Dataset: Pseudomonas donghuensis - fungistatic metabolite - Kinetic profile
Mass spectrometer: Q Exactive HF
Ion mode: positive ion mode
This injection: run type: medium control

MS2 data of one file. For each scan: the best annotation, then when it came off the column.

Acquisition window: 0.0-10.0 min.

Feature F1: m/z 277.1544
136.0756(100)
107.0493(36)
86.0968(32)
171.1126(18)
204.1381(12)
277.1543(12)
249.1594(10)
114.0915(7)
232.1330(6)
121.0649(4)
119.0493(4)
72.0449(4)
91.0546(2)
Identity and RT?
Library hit: Cyclo(Tyr-Leu); C15H20N2O3; [M+H]+; C1(=O)NC(Cc2ccc(O)cc2)C(=O)NC1CC(C)C. No standard was run, so an isomer is possible. (Organic acids and derivatives / Carboxylic acids and derivatives). It comes off at 1.4 min.
Peak assignments: m/z 277.1543 C15H21N2O3+ precursor | m/z 249.1594 C14H21N2O2+ | m/z 232.1330 C14H18NO2+ | m/z 204.1381 C13H18NO+ | m/z 171.1126 C8H15N2O2+ | m/z 136.0756 C8H10NO+ | m/z 121.0649 C8H9O+ | m/z 119.0493 C8H7O+ | m/z 114.0915 C6H12NO+ | m/z 107.0493 C7H7O+ | m/z 91.0546 C7H7+ | m/z 86.0968 C5H12N+ | m/z 72.0449 C3H6NO+

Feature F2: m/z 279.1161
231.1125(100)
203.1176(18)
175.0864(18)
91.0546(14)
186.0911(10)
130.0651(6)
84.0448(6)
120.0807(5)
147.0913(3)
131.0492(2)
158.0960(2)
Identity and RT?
C14H19N2O2S+; most likely C14H18N2O2S as [M+H]+. No structure assigned. Likely class: Carboxylic acids and derivatives. (p = 1.00). It comes off at 2.4 min.
Candidates for C14H18N2O2S [M+H]+, with the chance of each: 3-benzyl-6-(2-methylsulfanylethyl)piperazine-2,5-dione, CSCCC1NC(=O)C(Cc2ccccc2)NC1=O (in silico), p=21% | other, p=79%
Peak assignments: m/z 231.1125 C13H15N2O2+ | m/z 203.1176 C12H15N2O+ | m/z 186.0911 C12H12NO+ | m/z 175.0864 C10H11N2O+ | m/z 130.0651 C9H8N+ | m/z 120.0807 C8H10N+ | m/z 91.0546 C7H7+ | m/z 84.0448 C4H6NO+

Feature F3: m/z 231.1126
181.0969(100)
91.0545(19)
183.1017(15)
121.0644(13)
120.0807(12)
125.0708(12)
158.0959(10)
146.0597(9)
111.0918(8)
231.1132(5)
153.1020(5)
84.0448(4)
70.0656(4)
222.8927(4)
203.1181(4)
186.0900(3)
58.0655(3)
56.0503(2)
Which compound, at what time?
The ion is C13H15N2O2+. (p = 0.99). It comes off at 0.9 min.
Peak assignments: m/z 231.1132 C13H15N2O2+ precursor | m/z 181.0969 C9H13N2O2+ | m/z 158.0959 C11H12N+ | m/z 146.0597 C9H8NO+ | m/z 125.0708 C6H9N2O+ | m/z 121.0644 C8H9O+ | m/z 120.0807 C8H10N+ | m/z 111.0918 C6H11N2+ | m/z 91.0545 C7H7+ | m/z 84.0448 C4H6NO+ | m/z 70.0656 C4H8N+

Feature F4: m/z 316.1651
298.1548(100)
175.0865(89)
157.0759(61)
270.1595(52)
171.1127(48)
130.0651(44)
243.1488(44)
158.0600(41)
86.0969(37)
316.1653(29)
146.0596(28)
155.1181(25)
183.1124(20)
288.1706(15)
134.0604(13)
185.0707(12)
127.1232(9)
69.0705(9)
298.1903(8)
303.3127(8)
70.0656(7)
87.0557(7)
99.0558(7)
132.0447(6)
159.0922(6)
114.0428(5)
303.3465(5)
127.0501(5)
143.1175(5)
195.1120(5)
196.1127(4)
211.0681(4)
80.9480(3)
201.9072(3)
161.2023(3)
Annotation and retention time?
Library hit: CC(C)CC1NC(=O)C2CC3(O)c4ccccc4NC3N2C1=O; C17H21N3O3; [M+H]+. Stereochemistry is not determined. Compound class: Indoles and derivatives. It comes off at 2.3 min.
Peak assignments: m/z 316.1653 C17H22N3O3+ precursor | m/z 298.1548 C17H20N3O2+ | m/z 288.1706 C16H22N3O2+ | m/z 270.1595 C16H20N3O+ | m/z 243.1488 C15H19N2O+ | m/z 195.1120 C10H15N2O2+ | m/z 185.0707 C11H9N2O+ | m/z 183.1124 C9H15N2O2+ | m/z 175.0865 C10H11N2O+ | m/z 171.1127 C8H15N2O2+ | m/z 159.0922 C10H11N2+ | m/z 158.0600 C10H8NO+ | m/z 157.0759 C10H9N2+ | m/z 155.1181 C8H15N2O+ | m/z 146.0596 C9H8NO+ | m/z 143.1175 C7H15N2O+ | m/z 134.0604 C8H8NO+ | m/z 132.0447 C8H6NO+ | m/z 130.0651 C9H8N+ | m/z 127.1232 C7H15N2+ | m/z 86.0969 C5H12N+

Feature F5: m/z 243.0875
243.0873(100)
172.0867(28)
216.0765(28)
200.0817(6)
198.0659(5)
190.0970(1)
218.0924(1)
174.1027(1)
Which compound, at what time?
C12H10N4O2, seen as [M+H]+. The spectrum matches lumichrome, Cc1cc2nc3nc(O)nc(O)c3nc2cc1C (MSI level 2). Belongs to Organoheterocyclic compounds / Pteridines and derivatives. It comes off at 2.5 min.
Peak assignments: m/z 243.0873 C12H11N4O2+ precursor | m/z 216.0765 C11H10N3O2+ | m/z 200.0817 C11H10N3O+ | m/z 198.0659 C11H8N3O+ | m/z 172.0867 C10H10N3+

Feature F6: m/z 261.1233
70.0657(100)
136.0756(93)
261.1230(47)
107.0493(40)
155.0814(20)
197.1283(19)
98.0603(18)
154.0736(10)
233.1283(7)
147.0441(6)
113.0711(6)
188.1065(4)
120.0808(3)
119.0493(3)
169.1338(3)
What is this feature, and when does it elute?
[M+H]+, C14H16N2O3, C(c1ccc(O)cc1)C1N=C(O)C2CCCN2C1=O, cyclo(tyrosyl-prolyl) [level 2] No standard was run, so an isomer is possible. Class: Organic acids and derivatives > Carboxylic acids and derivatives. It comes off at 0.8 min.
Peak assignments: m/z 261.1230 C14H17N2O3+ precursor | m/z 233.1283 C13H17N2O2+ | m/z 188.1065 C12H14NO+ | m/z 155.0814 C7H11N2O2+ (piece *C1N=C(O)C2CCCN2C1=O) | m/z 154.0736 C7H10N2O2+• | m/z 147.0441 C9H7O2+ | m/z 136.0756 C8H10NO+ tyrosine immonium | m/z 119.0493 C8H7O+ | m/z 113.0711 C5H9N2O+ | m/z 107.0493 C7H7O+ hydroxybenzyl | m/z 98.0603 C5H8NO+ | m/z 70.0657 C4H8N+ pyrrolinium (proline/pyrrolidine immonium)

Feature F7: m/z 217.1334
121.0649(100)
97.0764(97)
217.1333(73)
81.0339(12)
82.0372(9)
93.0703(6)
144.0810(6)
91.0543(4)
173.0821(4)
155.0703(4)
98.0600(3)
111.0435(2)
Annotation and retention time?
The ion is C13H17N2O+. (p = 0.98). It comes off at 0.9 min.
Peak assignments: m/z 217.1333 C13H17N2O+ precursor | m/z 144.0810 C10H10N+ | m/z 121.0649 C8H9O+ | m/z 97.0764 C5H9N2+ | m/z 93.0703 C7H9+ | m/z 81.0339 C5H5O+

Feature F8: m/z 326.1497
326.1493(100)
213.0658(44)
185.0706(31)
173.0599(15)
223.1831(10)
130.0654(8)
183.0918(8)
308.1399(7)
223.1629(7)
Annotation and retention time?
C18H20N3O3+; most likely C18H19N3O3 as [M+H]+. No structure assigned. (p = 0.71). It comes off at 2.4 min.
Peak assignments: m/z 326.1493 C18H20N3O3+ precursor | m/z 308.1399 C18H18N3O2+ | m/z 213.0658 C12H9N2O2+ | m/z 185.0706 C11H9N2O+ | m/z 183.0918 C12H11N2+ | m/z 173.0599 C11H9O2+ | m/z 130.0654 C9H8N+

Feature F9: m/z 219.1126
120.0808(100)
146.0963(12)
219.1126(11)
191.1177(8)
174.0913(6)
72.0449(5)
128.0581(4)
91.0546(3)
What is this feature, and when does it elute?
The ion is C12H15N2O2+. Likely class: Carboxylic acids and derivatives. (p = 1.00). It comes off at 1.5 min.
Candidates for C12H14N2O2 [M+H]+, with the chance of each: Cyclo(L-Phe-Ala), CC1NC(=O)C(Cc2ccccc2)NC1=O, p=46% | other, p=54%
Peak assignments: m/z 219.1126 C12H15N2O2+ precursor | m/z 191.1177 C11H15N2O+ | m/z 174.0913 C11H12NO+ | m/z 146.0963 C10H12N+ | m/z 120.0808 C8H10N+ | m/z 72.0449 C3H6NO+
